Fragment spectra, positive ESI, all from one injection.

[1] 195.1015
intense: 117.0700 [C9H9+ (C2H6O3 lost)] 135.0804 [C9H11O+ (C2H4O2 lost)] 145.0647 [C10H9O+ (CH6O2 lost)] 177.0908 [C11H13O2+ (H2O lost)]
moderate: 91.0547 [C7H7+] 93.0703 [C7H9+] 105.0702 [C8H9+ (C3H6O3 lost)] 107.0858 [C8H11+ (C3H4O3 lost)] 115.0544 [C9H7+ (C2H8O3 lost)] 119.0856 [C9H11+ (C2H4O3 lost)] 133.0648 [C9H9O+ (C2H6O2 lost)] 149.0960 [C10H13O+ (CH2O2 lost)] 195.1014 [C11H15O3+ precursor]
faint: 163.0751 165.0908
Call: The ion is C11H15O3+. Possibly formed in the source. RT 3.5 min.

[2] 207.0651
intense: 147.0438 [C9H7O2+ (C2H4O2 lost)] 175.0387 [C10H7O3+ (CH4O lost)] 193.0493 [C10H9O4+ (CH2 lost)]
moderate: 91.0546 [C7H7+] 119.0492 [C8H7O+ (C3H4O3 lost)] 165.0544 [C9H9O3+ (C2H2O lost)] 207.0648 [C11H11O4+ precursor]
faint: 179.0698
Call: The ion is C11H11O4+. RT 3.5 min.

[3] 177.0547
intense: 93.0703 [C7H9+ (C3O3 lost)] 117.0701 149.0596 [C9H9O2+ (CO lost)]
moderate: 91.0547 [C7H7+ (C3H2O3 lost)] 105.0702 [C8H9+ (C2O3 lost)] 115.0544 [C9H7+ (CH2O3 lost)] 119.0856 121.0649 [C8H9O+ (C2O2 lost)] 135.0804 145.0647 149.0958 177.0545 [C10H9O3+ precursor]
faint: 77.0391 95.0495 [C6H7O+ (C4H2O2 lost)] 103.0546
Call: The ion is C10H9O3+. RT 3.5 min.

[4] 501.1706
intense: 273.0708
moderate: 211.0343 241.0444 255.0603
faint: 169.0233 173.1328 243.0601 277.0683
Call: Not annotated. RT 3.5 min.

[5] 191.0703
intense: 159.0440 [C10H7O2+ (CH4O lost)] 191.0702 [C11H11O3+ precursor]
moderate: 103.0546 [C8H7+ (C3H4O3 lost)] 119.0857 [C9H11+ (C2O3 lost)] 131.0492 [C9H7O+ (C2H4O2 lost)]
faint: 77.0391 79.0548 91.0547 95.0496 132.0570 135.0804
Call: The ion is C11H11O3+. RT 3.5 min.

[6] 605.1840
intense: 379.0998 [C16H20NaO9+] 605.1840 [C27H34NaO14+ precursor]
moderate: 195.0655 [C10H11O4+] 217.0472 [C10H10NaO4+] 319.0789 [C14H16NaO7+] 361.0892 [C16H18NaO8+]
faint: 133.0649 [C9H9O+] 177.0547 [C10H9O3+] 259.0580 [C12H12NaO5+] 289.0676 529.1706
Call: Likely formula C27H34O14 ([M+Na]+, ion C27H34NaO14+). RT 3.5 min.

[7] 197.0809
intense: 105.0702 [C8H9+ (C2H4O4 lost)] 125.0598 [C7H9O2+ (C3H4O2 lost)] 133.0649 [C9H9O+ (CH2O2 + H2O lost)] 151.0753 [C9H11O2+ (CH2O2 lost)]
moderate: 79.0548 [C6H7+] 81.0705 [C6H9+] 97.0652 [C6H9O+] 107.0495 [C7H7O+ (C3H6O3 lost)] 107.0858 [C8H11+ (C2H2O4 lost)] 123.0806 [C8H11O+ (C2H2O3 lost)] 179.0702 [C10H11O3+ (H2O lost)] 197.0809 [C10H13O4+ precursor]
faint: 91.0547 95.0495 95.0859 109.0650 149.0597 165.0547
Call: Likely formula C10H12O4 ([M+H]+, ion C10H13O4+). RT 3.6 min.

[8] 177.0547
intense: 93.0703 [C7H9+ (C3O3 lost)] 149.0596 [C9H9O2+ (CO lost)] 177.0545 [C10H9O3+ precursor]
moderate: 91.0547 [C7H7+ (C3H2O3 lost)] 117.0701 121.0649 [C8H9O+ (C2O2 lost)]
faint: 95.0496 [C6H7O+ (C4H2O2 lost)] 103.0546 105.0702 135.0804
Call: The ion is C10H9O3+. Class: Benzofurans. RT 3.6 min.

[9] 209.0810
intense: 149.0596 [C9H9O2+ (C2H4O2 lost)] 177.0544 [C10H9O3+ (CH4O lost)]
moderate: 91.0546 [C7H7+] 93.0703 [C7H9+] 121.0649 [C8H9O+ (C3H4O3 lost)] 159.0439 [C10H7O2+ (CH6O2 lost)] 191.0701 [C11H11O3+ (H2O lost)]
faint: 95.0495 131.0492 195.0654
Call: The ion is C11H13O4+. RT 3.6 min.

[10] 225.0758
intense: 147.0439 [C9H7O2+ (C2H6O3 lost)] 165.0546 [C9H9O3+ (C2H4O2 lost)] 175.0390 [C10H7O3+ (CH6O2 lost)] 193.0495 [C10H9O4+ (CH4O lost)] 207.0651 [C11H11O4+ (H2O lost)] 225.0758 [C11H13O5+ precursor]
moderate: 91.0547 [C7H7+] 109.0651 [C7H9O+] 119.0493 [C8H7O+] 123.0442 [C7H7O2+] 137.0596 [C8H9O2+ (C3H4O3 lost)] 151.0389 [C8H7O3+ (C3H6O2 lost)] 211.0599 [C10H11O5+ (CH2 lost)]
faint: 81.0705 93.0703 95.0496 121.0648 149.0597 150.0312 151.0751 189.1274 192.0415 207.1378
Call: The ion is C11H13O5+. RT 3.6 min.

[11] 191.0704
intense: 159.0440 [C10H7O2+ (CH4O lost)] 191.0701 [C11H11O3+ precursor]
moderate: 103.0545 [C8H7+ (C3H4O3 lost)] 119.0857 [C9H11+ (C2O3 lost)] 131.0492 [C9H7O+ (C2H4O2 lost)]
faint: 77.0391 [C6H5+] 79.0548 [C6H7+] 91.0547 [C7H7+] 95.0496 [C6H7O+ (C5H4O2 lost)] 132.0570 135.0804 [C9H11O+ (C2O2 lost)]
Call: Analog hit: Sinapyl alcohol | COc1cc(C=CCO)cc(OC)c1O | [M+H-H2O]+ | delta -2.0157 | -H2. 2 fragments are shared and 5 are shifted. That gives C11H11O3+. The link is tentative. Possibly an in-source product of scan 9. RT 3.6 min.

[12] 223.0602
intense: 118.0415 [C8H6O+•] 135.0441 [C8H7O2+ (C3H4O3 lost)] 173.0233 191.0338 [C10H7O4+ (CH4O lost)] 223.0600 [C11H11O5+ precursor]
moderate: 79.0548 [C6H7+] 91.0547 [C7H7+] 105.0702 [C8H9+] 107.0495 [C7H7O+] 131.0492 [C9H7O+ (C2H4O4 lost)] 133.0285 [C8H5O2+ (C3H6O3 lost)] 145.0284 [C9H5O2+ (C2H6O3 lost)] 161.0233 [C9H5O3+ (C2H6O2 lost)] 161.0596 [C10H9O2+ (CH2O3 lost)] 163.0389 [C9H7O3+ (C2H4O2 lost)] 177.0546 [C10H9O3+ (CH2O2 lost)] 181.0495 [C9H9O4+ (C2H2O lost)] 193.0495 [C10H9O4+ (CH2O lost)] 205.0494 [C11H9O4+ (H2O lost)] 209.0443 [C10H9O5+ (CH2 lost)]
faint: 89.0390 119.0494 133.0650 [C9H9O+ (C2H2O4 lost)] 149.0597 [C9H9O2+ (C2H2O3 lost)] 153.0546 179.0339 191.0699 195.0653
Call: The ion is C11H11O5+. RT 3.6 min.

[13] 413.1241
intense: 161.0235 [C9H5O3+] 177.0548 [C10H9O3+] 189.0547 [C11H9O3+] 191.0336 [C10H7O4+] 191.0705 [C11H11O3+] 193.0499 [C10H9O4+] 223.0598 [C11H11O5+] 363.0871 [C21H15O6+ (CH6O2 lost)]
moderate: 133.0286 [C8H5O2+] 145.0289 [C9H5O2+] 159.0438 [C10H7O2+] 163.0395 [C9H7O3+] 173.0228 175.0388 [C10H7O3+] 203.0704 [C12H11O3+] 205.0502 [C11H9O4+] 207.0654 [C11H11O4+] 247.0749 275.0710 [C18H11O3+] 293.0807 [C18H13O4+] 295.0966 [C18H15O4+] 303.0651 [C19H11O4+] 307.0975 [C19H15O4+] 321.0765 [C19H13O5+ (C3H8O3 lost)] 331.0621 335.0904 381.0966 [C21H17O7+ (CH4O lost)] 395.1136 [C22H19O7+ (H2O lost)]
Call: The ion is C22H21O8+. RT 3.6 min.

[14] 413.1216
intense: 161.0231 [C9H5O3+] 189.0546 [C11H9O3+] 191.0702 [C11H11O3+] 193.0495 [C10H9O4+] 223.0599 [C11H11O5+]
moderate: 133.0286 [C8H5O2+] 135.0442 [C8H7O2+] 145.0283 [C9H5O2+] 147.0441 [C9H7O2+] 159.0443 [C10H7O2+] 163.0396 [C9H7O3+] 165.0546 [C9H9O3+] 173.0232 175.0387 [C10H7O3+] 177.0543 [C10H9O3+] 191.0340 [C10H7O4+] 203.0703 [C12H11O3+] 205.0500 [C11H9O4+] 207.0650 [C11H11O4+] 219.0650 [C12H11O4+] 275.0701 [C18H11O3+] 303.0642 321.0758 [C19H13O5+ (C3H8O3 lost)] 331.0611 [C20H11O5+ (C2H10O3 lost)] 335.0899 363.0862 [C21H15O6+ (CH6O2 lost)] 381.0952 383.1118
Call: The ion is C22H21O8+. RT 3.7 min.

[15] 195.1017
intense: 117.0701 [C9H9+ (C2H6O3 lost)] 135.0805 [C9H11O+ (C2H4O2 lost)] 145.0647 [C10H9O+ (CH6O2 lost)]
moderate: 79.0548 [C6H7+] 81.0705 [C6H9+] 91.0547 [C7H7+] 93.0340 [C6H5O+] 93.0703 [C7H9+] 105.0702 [C8H9+ (C3H6O3 lost)] 107.0494 [C7H7O+ (C4H8O2 lost)] 107.0859 [C8H11+ (C3H4O3 lost)] 109.0651 [C7H9O+ (C4H6O2 lost)] 119.0857 [C9H11+ (C2H4O3 lost)] 133.0649 [C9H9O+ (C2H6O2 lost)] 135.0444 [C8H7O2+ (C3H8O lost)] 137.0960 [C9H13O+ (C2H2O2 lost)] 149.0961 [C10H13O+ (CH2O2 lost)] 163.0753 [C10H11O2+ (CH4O lost)] 177.0910 [C11H13O2+ (H2O lost)] 195.1017 [C11H15O3+ precursor]
faint: 115.0546 [C9H7+ (C2H8O3 lost)] 147.0438 149.0497 149.0601 163.0391 177.0437 177.0553 177.1264
Call: The ion is C11H15O3+. RT 3.7 min.

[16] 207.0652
intense: 147.0438 [C9H7O2+ (C2H4O2 lost)] 175.0387 [C10H7O3+ (CH4O lost)] 193.0492 [C10H9O4+ (CH2 lost)]
moderate: 91.0546 [C7H7+] 119.0491 [C8H7O+ (C3H4O3 lost)] 165.0544 [C9H9O3+ (C2H2O lost)] 207.0648 [C11H11O4+ precursor]
faint: 179.0698
Call: The ion is C11H11O4+. RT 3.7 min.

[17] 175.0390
intense: 91.0547 [C7H7+ (C3O3 lost)] 119.0493 [C8H7O+ (C2O2 lost)] 147.0440 [C9H7O2+ (CO lost)] 165.0546
faint: 175.0390 [C10H7O3+ precursor]
Call: The ion is C10H7O3+. RT 3.7 min.

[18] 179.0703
intense: 91.0547 [C7H7+ (C3H4O3 lost)] 119.0493 [C8H7O+ (C2H4O2 lost)] 147.0440 [C9H7O2+ (CH4O lost)]
moderate: 123.0806 [C8H11O+ (C2O2 lost)] 151.0754 [C9H11O2+ (CO lost)] 179.0703 [C10H11O3+ precursor]
faint: 79.0548 105.0702 [C8H9+ (C2H2O3 lost)] 108.0573 109.0651 165.0546
Call: The ion is C10H11O3+. RT 3.7 min.

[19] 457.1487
intense: 199.0366 231.0628 [C9H7N6O2+]
moderate: 109.0654 133.1011 [C10H13+] 137.0965 [C9H13O+] 149.0602 [C9H9O2+] 177.0544 191.0707 191.1428 198.0289 203.0678 [C8H7N6O+] 213.0526 [C9H5N6O+] 407.1106 411.1418 [C17H17N9O4+•] 439.1393 [C18H16FN10O3+ (H2O lost)] 457.1530 [C18H18FN10O4+ precursor]
faint: 95.0860 109.1019 135.0802 161.1321 173.1325 202.0600 203.1431 209.1543 225.0500 248.0657 249.0743 379.1168
Call: Precursor ion composition C18H18FN10O4+; no structure assigned. RT 3.7 min.

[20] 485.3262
intense: 95.0860 [C7H11+] 119.0857 [C9H11+] 145.1012 [C11H13+] 159.1168 [C12H15+] 187.1480 [C14H19+] 201.1637 [C15H21+] 203.1430 [C14H19O+]
moderate: 93.0704 [C7H9+] 105.0702 [C8H9+] 107.0859 [C8H11+] 109.1015 [C8H13+] 121.1014 [C9H13+] 131.0857 [C10H11+] 133.1012 [C10H13+] 147.1167 [C11H15+] 157.1011 [C12H13+] 161.1323 [C12H17+] 163.1480 [C12H19+] 173.1324 [C13H17+] 175.1480 [C13H19+] 185.1324 [C14H17+] 189.1275 [C13H17O+] 189.1637 [C14H21+] 199.1482 [C15H19+] 203.1793 [C15H23+] 213.1637 [C16H21+] 215.1430 [C15H19O+] 217.1589 [C15H21O+]
Call: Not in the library, but it fragments like a known compound (C=C(C)C1CCC2(C(=O)O)CCC3(C)C(CCC4C5(C)CCC(=O)C(C)(C)C5C(O)CC43C)C12) offset by +13.9793 = +O -H2. 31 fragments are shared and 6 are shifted. Likely C30H44O5, observed as [M+H]+. Likely change: CH2 oxidized to a carbonyl. The link is tentative. RT 3.7 min.

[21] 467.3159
intense: 81.0705 [C6H9+] 95.0860 [C7H11+] 105.0703 [C8H9+] 107.0858 [C8H11+] 119.0857 [C9H11+] 121.1014 [C9H13+] 131.0856 [C10H11+] 133.1013 [C10H13+] 145.1012 [C11H13+] 147.1168 [C11H15+] 157.1012 [C12H13+] 159.1169 [C12H15+] 161.1326 [C12H17+] 171.1167 [C13H15+] 173.1326 [C13H17+] 175.1481 [C13H19+] 185.1325 [C14H17+] 187.1482 [C14H19+] 199.1480 [C15H19+] 201.1637 [C15H21+] 203.1430 213.1638 [C16H21+] 403.2990 421.3118 [C29H41O2+ (CH2O2 lost)] 449.3051 [C30H41O3+ (H2O lost)] 467.3157 [C30H43O4+ precursor]
moderate: 197.1323 [C15H17+] 237.1634
Call: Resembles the [M+H-H2O]+ spectrum of Asiatic Acid (CC1CCC2(C(=O)O)CCC3(C)C(=CCC4C5(C)CC(O)C(O)C(C)(CO)C5CCC43C)C2C1C, m/z 471.3469); the precursor differs by -H4. (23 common, 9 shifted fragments) Ion formula C30H43O4+. The formula is firmer than the structure. RT 3.7 min.

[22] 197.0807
intense: 91.0547 [C7H7+] 119.0494 [C8H7O+ (C2H6O3 lost)] 147.0440 [C9H7O2+ (CH6O2 lost)] 179.0702 [C10H11O3+ (H2O lost)]
moderate: 81.0705 [C6H9+] 105.0703 [C8H9+ (C2H4O4 lost)] 109.0651 [C7H9O+ (C3H4O3 lost)] 123.0806 [C8H11O+ (C2H2O3 lost)] 137.0598 [C8H9O2+ (C2H4O2 lost)] 151.0754 [C9H11O2+ (CH2O2 lost)] 165.0546 [C9H9O3+ (CH4O lost)]
faint: 79.0548 [C6H7+] 107.0498 125.0598 135.0804 197.0820 [C10H13O4+ precursor]
Call: Likely formula C10H12O4 ([M+H]+, ion C10H13O4+). RT 3.7 min.

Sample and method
Species: Stachytarpheta cayennensis
Instrument: Q Exactive
Method: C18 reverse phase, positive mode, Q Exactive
Extract: methanol-water (4:1)
Latitude and longitude as deposited: 21.64 N, 158.05 W
Material: plant
Dataset: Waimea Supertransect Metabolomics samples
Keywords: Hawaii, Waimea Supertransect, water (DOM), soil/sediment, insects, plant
